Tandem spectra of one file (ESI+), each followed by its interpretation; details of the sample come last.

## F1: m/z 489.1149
264.039 (100)  184.073 (37) [C5H15NO4P+ phosphocholine head group]  360.060 (16) [C12H15N3O8P+]  116.071 (10)  86.097 (8) [C5H12N+]  70.066 (6)  269.029 (6)  205.118 (6)  280.094 (5) [C12H14N3O5+]  226.082 (5) [C9H12N3O4+]  129.103 (4)  378.070 (4)  84.081 (4)  203.066 (3)
Assignment: Neutral formula C14H26N4O11P2 ([M+H]+); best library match Citicoline, SMILES C[N+](C)(C)CCOP(=O)([O-])OP(=O)(O)OCC1OC(n2ccc(N)nc2=O)C(O)C1O. (Nucleosides, nucleotides, and analogues / Pyrimidine nucleotides). It comes off at 1.3 min.

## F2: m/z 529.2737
529.273 (100) [C21H37N8O8+ (precursor)]  205.118 (61) [C8H17N2O4+]  70.066 (56) [C4H8N+]  227.101 (50)  86.097 (48) [C5H12N+]  512.246 (39) [C21H34N7O8+ (NH3 lost)]  116.071 (37) [C5H10NO2+]  129.102 (37) [C6H13N2O+]  84.081 (27) [C5H10N+]  431.199 (23)  384.185 (21) [C11H26N7O8+]  293.057 (19)  59.050 (17) [C3H7O+]  72.081 (17) [C4H10N+]
Assignment: Level 4: C21H36N8O8 | [M+H]+. It comes off at 1.0 min.

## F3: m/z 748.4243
342.166 (100) [C15H24N3O6+]  213.123 (87) [C10H17N2O3+]  72.081 (56) [C4H10N+]  229.118 (45) [C10H17N2O4+]  294.180 (45)  205.118 (43)  116.071 (42) [C5H10NO2+]  70.066 (35) [C4H8N+]  147.113 (30) [C6H15N2O2+]  129.103 (26) [C6H13N2O+]  84.081 (23) [C5H10N+]  86.097 (22) [C5H12N+]  175.119 (20) [C6H15N4O2+]  447.176 (19)
Assignment: C36H58N7O10+; most likely C36H57N7O10 as [M+H]+. No structure assigned. Estimated probability 0.94. It comes off at 1.1 min.

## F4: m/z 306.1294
128.071 (100) [C6H10NO2+]  261.856 (57)  191.102 (53) [C7H15N2O4+]  173.092 (40) [C7H13N2O3+]  84.045 (20) [C4H6NO+]  70.066 (20) [C4H8N+]  66.908 (19)  130.050 (18) [C5H8NO3+]  271.028 (16)  74.060 (16) [C3H8NO+]  279.868 (16)  306.133 (16) [C11H20N3O7+ (precursor)]  229.867 (15)  177.087 (13) [C6H13N2O4+]
Assignment: C11H20N3O7+; most likely C11H19N3O7 as [M+H]+. No structure assigned. Estimated probability 0.95. It comes off at 2.2 min.
Possible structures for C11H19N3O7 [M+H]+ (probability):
NC(CCCC(NC(=O)CC(N)C(=O)O)C(=O)O)C(=O)O (in silico): 11%
NC(CCCC(N)C(=O)NC(CC(=O)O)C(=O)O)C(=O)O (in silico): 3%
something else: 86%

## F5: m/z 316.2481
85.029 (100) [C4H5O2+]  258.877 (50)  302.867 (48)  316.252 (40) [C17H34NO4+ (precursor)]  256.227 (33) [C15H30NO2+ (C2H4O2 lost)]  271.027 (31)  254.211 (28) [C15H28NO2+ (C2H6O2 lost)]  254.248 (18) [C16H32NO+ (CH2O3 lost)]  288.842 (16)  257.174 (16)  270.031 (14)  60.082 (14) [C3H10N+]  190.072 (13)  284.856 (13)
Assignment: Level 3: CAR 10:0 | C17H33NO4 | [M+H]+. It comes off at 2.8 min.

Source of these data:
Species: Bathymodiolus brooksi
Instrument: Q Exactive
Preparation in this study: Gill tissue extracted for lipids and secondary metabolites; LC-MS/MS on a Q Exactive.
Study design: Gill tissue from different Bathymodiolus mussel species was extracted to profile lipids and secondary metabolites by LC-MS/MS. The design compares species, with several individuals per species.
Sample: material: gill tissue
Title: Bathymodiolus comp
